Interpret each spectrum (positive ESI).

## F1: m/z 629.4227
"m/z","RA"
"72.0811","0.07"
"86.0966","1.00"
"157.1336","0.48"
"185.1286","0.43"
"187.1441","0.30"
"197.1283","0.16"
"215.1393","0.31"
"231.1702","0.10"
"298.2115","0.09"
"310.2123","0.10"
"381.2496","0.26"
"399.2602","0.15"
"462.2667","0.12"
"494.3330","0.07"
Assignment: Likely formula C30H56N6O8 ([M+H]+, ion C30H57N6O8+). (p = 0.97). Eluted at 3.1 min.
Peak formulas, by exact mass: 72.0811 C4H10N+; 86.0966 C5H12N+; 157.1336 C8H17N2O+; 185.1286 C9H17N2O2+; 187.1441 C9H19N2O2+; 197.1283 C10H17N2O2+; 215.1393 C10H19N2O3+; 231.1702 C11H23N2O3+; 298.2115 C15H28N3O3+; 310.2123 C16H28N3O3+; 399.2602 C19H35N4O5+; 462.2667 C20H38N4O8+•; 494.3330 C25H44N5O5+

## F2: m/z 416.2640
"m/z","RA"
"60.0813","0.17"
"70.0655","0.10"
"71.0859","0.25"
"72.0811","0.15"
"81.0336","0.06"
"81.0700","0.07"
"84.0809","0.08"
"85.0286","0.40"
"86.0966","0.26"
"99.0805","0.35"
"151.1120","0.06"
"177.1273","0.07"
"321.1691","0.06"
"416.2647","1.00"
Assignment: Likely formula C21H37NO7 ([M+H]+, ion C21H38NO7+). (p = 0.94). Eluted at 2.6 min.
Peak formulas, by exact mass: 60.0813 C3H10N+; 70.0655 C4H8N+; 71.0859 C5H11+; 72.0811 C4H10N+; 81.0336 C5H5O+; 81.0700 C6H9+; 84.0809 C5H10N+; 85.0286 C4H5O2+; 86.0966 C5H12N+; 99.0805 C6H11O+; 151.1120 C10H15O+; 177.1273 C12H17O+; 321.1691 C18H25O5+; 416.2647 C21H38NO7+ (precursor)

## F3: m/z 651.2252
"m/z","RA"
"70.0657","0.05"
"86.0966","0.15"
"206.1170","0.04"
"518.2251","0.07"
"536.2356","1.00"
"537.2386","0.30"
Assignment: Not annotated. Eluted at 3.1 min.

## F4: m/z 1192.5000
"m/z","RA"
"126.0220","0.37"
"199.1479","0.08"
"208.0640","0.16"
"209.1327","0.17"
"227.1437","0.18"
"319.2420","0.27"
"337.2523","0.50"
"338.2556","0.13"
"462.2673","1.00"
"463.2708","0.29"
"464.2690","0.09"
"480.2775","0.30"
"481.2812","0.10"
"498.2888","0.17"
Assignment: Unassigned. Eluted at 3.1 min.

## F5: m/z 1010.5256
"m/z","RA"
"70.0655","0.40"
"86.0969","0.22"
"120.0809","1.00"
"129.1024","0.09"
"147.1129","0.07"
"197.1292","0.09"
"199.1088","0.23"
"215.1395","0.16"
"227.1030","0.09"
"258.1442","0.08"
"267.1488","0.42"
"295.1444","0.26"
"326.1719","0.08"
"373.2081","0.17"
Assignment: Ion formula C49H72N9O14+; adduct and structure open. (p = 0.92). Eluted at 2.5 min.
Peak formulas, by exact mass: 70.0655 C4H8N+; 86.0969 C5H12N+; 120.0809 C8H10N+; 129.1024 C6H13N2O+; 147.1129 C6H15N2O2+; 197.1292 C10H17N2O2+; 199.1088 C9H15N2O3+; 215.1395 C10H19N2O3+; 258.1442 C11H20N3O4+; 267.1488 C17H19N2O+; 295.1444 C18H19N2O2+

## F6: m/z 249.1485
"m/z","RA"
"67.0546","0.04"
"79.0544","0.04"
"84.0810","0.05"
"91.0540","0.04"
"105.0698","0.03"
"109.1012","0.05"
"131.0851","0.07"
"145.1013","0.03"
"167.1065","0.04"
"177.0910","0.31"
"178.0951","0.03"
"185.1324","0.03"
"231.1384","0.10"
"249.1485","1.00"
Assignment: Precursor ion composition C15H21O3+; no structure assigned. Eluted at 2.6 min.
Peak formulas, by exact mass: 67.0546 C5H7+; 79.0544 C6H7+; 91.0540 C7H7+; 105.0698 C8H9+; 109.1012 C8H13+; 131.0851 C10H11+; 145.1013 C11H13+; 167.1065 C10H15O2+; 177.0910 C11H13O2+; 185.1324 C14H17+; 231.1384 C15H19O2+; 249.1485 C15H21O3+ (precursor)

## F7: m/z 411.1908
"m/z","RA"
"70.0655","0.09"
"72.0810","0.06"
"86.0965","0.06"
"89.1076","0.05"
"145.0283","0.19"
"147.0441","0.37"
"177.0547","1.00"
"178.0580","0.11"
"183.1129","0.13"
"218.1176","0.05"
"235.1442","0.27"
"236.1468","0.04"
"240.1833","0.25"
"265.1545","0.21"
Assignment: Likely formula C23H26N2O5 ([M+H]+, ion C23H27N2O5+). (p = 0.96). Eluted at 3.1 min.
Ranked candidates for C23H26N2O5 [M+H]+: COc1cc(C=CC(=O)NCCCCNC(=O)C=Cc2ccc(O)cc2)ccc1O 0.44; Coumaroyl feruloylputrescine, COc1cc(C=CC(=O)N(CCCCN)C(=O)C=Cc2ccc(O)cc2)ccc1O 0.04; something else 0.52
Peak formulas, by exact mass: 70.0655 C4H8N+; 72.0810 C4H10N+; 86.0965 C5H12N+; 89.1076 C4H13N2+; 145.0283 C9H5O2+; 147.0441 C9H7O2+; 177.0547 C10H9O3+; 183.1129 C9H15N2O2+; 218.1176 C13H16NO2+; 235.1442 C13H19N2O2+; 265.1545 C14H21N2O3+

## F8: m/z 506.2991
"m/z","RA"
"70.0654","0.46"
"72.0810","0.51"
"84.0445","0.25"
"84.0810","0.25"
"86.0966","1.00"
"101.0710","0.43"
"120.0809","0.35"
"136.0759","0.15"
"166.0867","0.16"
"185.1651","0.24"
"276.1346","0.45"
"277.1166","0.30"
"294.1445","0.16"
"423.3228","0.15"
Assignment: Likely formula C25H39N5O6 ([M+H]+, ion C25H40N5O6+). (p = 0.94). Eluted at 2.5 min.
Ranked candidates for C25H39N5O6 [M+H]+: CCC(C)C(N)C(=O)NC(C(=O)NC(CCC(N)=O)C(=O)NC(Cc1ccccc1)C(=O)O)C(C)C (in silico) 0.15; something else 0.85
Peak formulas, by exact mass: 70.0654 C4H8N+; 72.0810 C4H10N+; 84.0445 C4H6NO+; 84.0810 C5H10N+; 86.0966 C5H12N+; 101.0710 C4H9N2O+; 120.0809 C8H10N+; 136.0759 C8H10NO+; 166.0867 C9H12NO2+; 185.1651 C10H21N2O+; 276.1346 C14H18N3O3+; 294.1445 C14H20N3O4+

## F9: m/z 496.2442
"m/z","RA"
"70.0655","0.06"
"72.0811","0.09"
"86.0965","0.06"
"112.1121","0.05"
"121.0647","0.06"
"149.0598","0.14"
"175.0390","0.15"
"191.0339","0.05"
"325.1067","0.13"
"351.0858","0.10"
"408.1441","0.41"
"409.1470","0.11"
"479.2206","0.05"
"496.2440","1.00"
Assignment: Likely formula C27H33N3O6 ([M+H]+, ion C27H34N3O6+). (p = 0.98). Eluted at 2.4 min.
Ranked candidates for C27H33N3O6 [M+H]+: COc1ccc2cc1Oc1cc(cc(OC)c1O)C=CC(=O)NCCCCNCCCNC(=O)C=C2 0.07; COc1cc2ccc1Oc1cc(cc(OC)c1O)C=CC(=O)NCCCCNCCCNC(=O)C=C2 (in silico) 0.05; COc1c2ccc(c1OC)Oc1cc(ccc1O)C=CC(=O)NCCCNCCCCNC(=O)C=C2 0.04; something else 0.84
Peak formulas, by exact mass: 70.0655 C4H8N+; 72.0811 C4H10N+; 86.0965 C5H12N+; 112.1121 C7H14N+; 121.0647 C8H9O+; 149.0598 C9H9O2+; 175.0390 C10H7O3+; 191.0339 C10H7O4+; 325.1067 C19H17O5+; 351.0858 C20H15O6+; 408.1441 C23H22NO6+; 479.2206 C27H31N2O6+; 496.2440 C27H34N3O6+ (precursor)

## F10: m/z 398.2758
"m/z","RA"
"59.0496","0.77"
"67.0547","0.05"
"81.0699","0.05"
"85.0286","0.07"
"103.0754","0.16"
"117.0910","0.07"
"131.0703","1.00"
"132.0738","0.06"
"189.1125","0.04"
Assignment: Likely formula C18H36O8 ([M+NH4]+, ion C18H40NO8+). (p = 0.97). Eluted at 3.4 min.
Ranked candidates for C18H36O8 [M+NH4]+: CC(O)COC(C)COC(C)COC(C)COC(C)COC(C)C(=O)O (in silico) 0.20; CC(O)COC(C)COC(C)COC(C)C(=O)OC(C)COC(C)CO 0.03; something else 0.77
Peak formulas, by exact mass: 59.0496 C3H7O+; 67.0547 C5H7+; 81.0699 C6H9+; 85.0286 C4H5O2+; 103.0754 C5H11O2+; 117.0910 C6H13O2+; 131.0703 C6H11O3+; 189.1125 C9H17O4+

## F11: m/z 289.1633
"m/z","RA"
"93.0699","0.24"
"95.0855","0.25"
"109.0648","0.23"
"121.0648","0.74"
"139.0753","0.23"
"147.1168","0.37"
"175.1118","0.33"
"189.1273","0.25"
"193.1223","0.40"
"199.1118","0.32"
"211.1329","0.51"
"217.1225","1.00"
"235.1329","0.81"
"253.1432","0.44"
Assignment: Likely formula C14H24O6 ([M+H]+, ion C14H25O6+). (p = 0.99). Eluted at 2.7 min.
Ranked candidates for C14H24O6 [M+H]+: 3,10-dihydroxy-4,9-dimethyldodec-6-enedioic acid, CC(CC=CCC(C)C(O)CC(=O)O)C(O)CC(=O)O 0.30; something else 0.70
Peak formulas, by exact mass: 93.0699 C7H9+; 95.0855 C7H11+; 109.0648 C7H9O+; 121.0648 C8H9O+; 139.0753 C8H11O2+; 147.1168 C11H15+; 175.1118 C12H15O+; 189.1273 C13H17O+; 193.1223 C12H17O2+; 199.1118 C14H15O+; 211.1329 C12H19O3+; 217.1225 C14H17O2+; 235.1329 C14H19O3+; 253.1432 C14H21O4+

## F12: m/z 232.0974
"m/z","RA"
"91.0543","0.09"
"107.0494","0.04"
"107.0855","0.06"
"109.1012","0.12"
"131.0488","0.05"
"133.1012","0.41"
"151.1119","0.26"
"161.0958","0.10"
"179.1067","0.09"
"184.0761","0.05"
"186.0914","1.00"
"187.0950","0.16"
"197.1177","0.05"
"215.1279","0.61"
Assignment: Ion formula C13H14NO3+; adduct and structure open. (p = 0.97). Eluted at 2.5 min.
Ranked candidates for C13H13NO3 [M+H]+: 2-(furan-2-ylamino)-3-phenylpropanoic acid, O=C(O)C(Cc1ccccc1)Nc1ccco1 0.06; O=C(O)C(Cc1ccccc1)N1CC=CC1=O (in silico) 0.05; something else 0.89
Peak formulas, by exact mass: 91.0543 C7H7+; 107.0494 C7H7O+; 107.0855 C8H11+; 131.0488 C9H7O+; 133.1012 C10H13+; 161.0958 C11H13O+; 184.0761 C12H10NO+; 186.0914 C12H12NO+

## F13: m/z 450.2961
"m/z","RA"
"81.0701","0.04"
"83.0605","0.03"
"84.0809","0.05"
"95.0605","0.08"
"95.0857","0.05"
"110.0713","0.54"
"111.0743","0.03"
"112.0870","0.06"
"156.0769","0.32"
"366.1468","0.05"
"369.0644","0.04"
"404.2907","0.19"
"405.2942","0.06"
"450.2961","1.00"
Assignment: Tentative composition C24H40N3O5+. (p = 0.58). Eluted at 3.3 min.
Peak formulas, by exact mass: 81.0701 C6H9+; 83.0605 C4H7N2+; 84.0809 C5H10N+; 95.0605 C5H7N2+; 95.0857 C7H11+; 110.0713 C5H8N3+; 112.0870 C5H10N3+; 156.0769 C6H10N3O2+; 404.2907 C23H38N3O3+; 450.2961 C24H40N3O5+ (precursor)

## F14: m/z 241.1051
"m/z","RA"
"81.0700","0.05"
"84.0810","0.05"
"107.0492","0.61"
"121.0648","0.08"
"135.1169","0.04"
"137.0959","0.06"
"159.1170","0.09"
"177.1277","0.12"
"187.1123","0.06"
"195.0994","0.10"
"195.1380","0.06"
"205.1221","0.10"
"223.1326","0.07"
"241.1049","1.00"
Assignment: Likely formula C10H18O5 ([M+Na]+, ion C10H18NaO5+). This ion alone may not settle the call. (p = 0.93). Eluted at 2.5 min.
Peak formulas, by exact mass: 81.0700 C6H9+; 107.0492 C7H7O+; 121.0648 C8H9O+; 137.0959 C9H13O+; 195.0994 C9H16NaO3+; 241.1049 C10H18NaO5+ (precursor)

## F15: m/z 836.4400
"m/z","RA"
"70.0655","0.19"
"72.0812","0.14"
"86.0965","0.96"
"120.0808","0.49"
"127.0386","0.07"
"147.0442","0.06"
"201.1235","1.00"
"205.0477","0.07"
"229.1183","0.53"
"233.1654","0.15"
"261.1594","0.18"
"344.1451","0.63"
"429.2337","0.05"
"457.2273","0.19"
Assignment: Likely formula C39H61N7O13 ([M+H]+, ion C39H62N7O13+). (p = 0.92). Eluted at 3.4 min.
Peak formulas, by exact mass: 70.0655 C4H8N+; 72.0812 C4H10N+; 86.0965 C5H12N+; 120.0808 C8H10N+; 127.0386 C6H7O3+; 147.0442 C9H7O2+; 201.1235 C9H17N2O3+; 205.0477 C7H5N6O2+; 233.1654 C14H21N2O+; 261.1594 C15H21N2O2+

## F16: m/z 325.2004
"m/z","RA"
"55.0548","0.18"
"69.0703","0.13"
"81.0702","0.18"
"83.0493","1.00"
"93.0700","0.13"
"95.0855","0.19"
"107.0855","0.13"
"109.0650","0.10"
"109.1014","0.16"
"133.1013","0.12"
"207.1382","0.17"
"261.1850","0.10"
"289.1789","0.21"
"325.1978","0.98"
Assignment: No confident match or formula. Eluted at 3.3 min.

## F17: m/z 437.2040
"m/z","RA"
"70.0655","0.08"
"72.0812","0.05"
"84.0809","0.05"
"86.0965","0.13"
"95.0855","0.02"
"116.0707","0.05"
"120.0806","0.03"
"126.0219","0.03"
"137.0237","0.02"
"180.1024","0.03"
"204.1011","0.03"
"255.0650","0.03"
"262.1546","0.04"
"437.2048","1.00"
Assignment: Likely formula C23H30N2O5 ([M+Na]+, ion C23H30N2NaO5+). Class: Phenols. This ion alone may not settle the call. (p = 0.92). Eluted at 2.8 min.
Peak formulas, by exact mass: 70.0655 C4H8N+; 72.0812 C4H10N+; 84.0809 C5H10N+; 86.0965 C5H12N+; 95.0855 C7H11+; 116.0707 C5H10NO2+; 120.0806 C8H10N+; 137.0237 C7H5O3+; 180.1024 C10H14NO2+; 204.1011 C12H14NO2+; 255.0650 C15H11O4+; 437.2048 C23H30N2NaO5+ (precursor)

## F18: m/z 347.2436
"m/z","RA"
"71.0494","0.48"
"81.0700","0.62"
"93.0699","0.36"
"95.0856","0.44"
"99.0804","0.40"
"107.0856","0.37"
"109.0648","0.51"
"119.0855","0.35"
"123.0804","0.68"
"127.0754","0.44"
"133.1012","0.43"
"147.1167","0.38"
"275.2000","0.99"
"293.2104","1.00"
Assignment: Likely formula C18H34O6 ([M+H]+, ion C18H35O6+). (p = 0.97). Eluted at 3.0 min.
Peak formulas, by exact mass: 71.0494 C4H7O+; 81.0700 C6H9+; 93.0699 C7H9+; 95.0856 C7H11+; 99.0804 C6H11O+; 107.0856 C8H11+; 109.0648 C7H9O+; 119.0855 C9H11+; 123.0804 C8H11O+; 127.0754 C7H11O2+; 133.1012 C10H13+; 147.1167 C11H15+; 275.2000 C18H27O2+; 293.2104 C18H29O3+

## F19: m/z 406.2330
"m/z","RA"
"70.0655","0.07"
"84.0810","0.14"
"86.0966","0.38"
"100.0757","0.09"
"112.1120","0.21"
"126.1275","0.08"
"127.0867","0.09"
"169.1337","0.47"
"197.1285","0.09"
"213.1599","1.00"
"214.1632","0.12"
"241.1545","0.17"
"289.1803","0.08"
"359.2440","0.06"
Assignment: Likely formula C21H31N3O5 ([M+H]+, ion C21H32N3O5+). (p = 0.94). Eluted at 3.0 min.
Peak formulas, by exact mass: 70.0655 C4H8N+; 84.0810 C5H10N+; 86.0966 C5H12N+; 100.0757 C5H10NO+; 112.1120 C7H14N+; 126.1275 C8H16N+; 127.0867 C6H11N2O+; 169.1337 C9H17N2O+; 197.1285 C10H17N2O2+; 213.1599 C11H21N2O2+; 241.1545 C12H21N2O3+; 289.1803 C18H25O3+

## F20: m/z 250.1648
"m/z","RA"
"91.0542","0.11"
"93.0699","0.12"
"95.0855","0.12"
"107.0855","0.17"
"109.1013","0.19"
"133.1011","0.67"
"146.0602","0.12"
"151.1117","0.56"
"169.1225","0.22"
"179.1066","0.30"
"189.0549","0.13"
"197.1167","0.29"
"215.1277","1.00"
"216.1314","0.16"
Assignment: Likely formula C11H20O5 ([M+NH4]+, ion C11H24NO5+). (p = 0.99). Eluted at 2.7 min.
Peak formulas, by exact mass: 91.0542 C7H7+; 93.0699 C7H9+; 95.0855 C7H11+; 107.0855 C8H11+; 109.1013 C8H13+; 133.1011 C10H13+; 151.1117 C10H15O+; 169.1225 C10H17O2+; 179.1066 C11H15O2+; 197.1167 C11H17O3+; 215.1277 C11H19O4+

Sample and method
Sample origin: Mus musculus
Instrument: Q Exactive
Preparation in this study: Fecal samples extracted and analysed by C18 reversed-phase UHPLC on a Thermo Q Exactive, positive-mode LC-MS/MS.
Sample metadata: treatment: sleep disruption; medium: regular chow diet; method: C18 RP UHPLC, Q Exactive, positive mode; latitude and longitude as deposited: 42.06 N, 87.67 W; time: day 4 of sleep disruption; strain: C57BL/6N; material: feces
Title: ONR MouseStudy
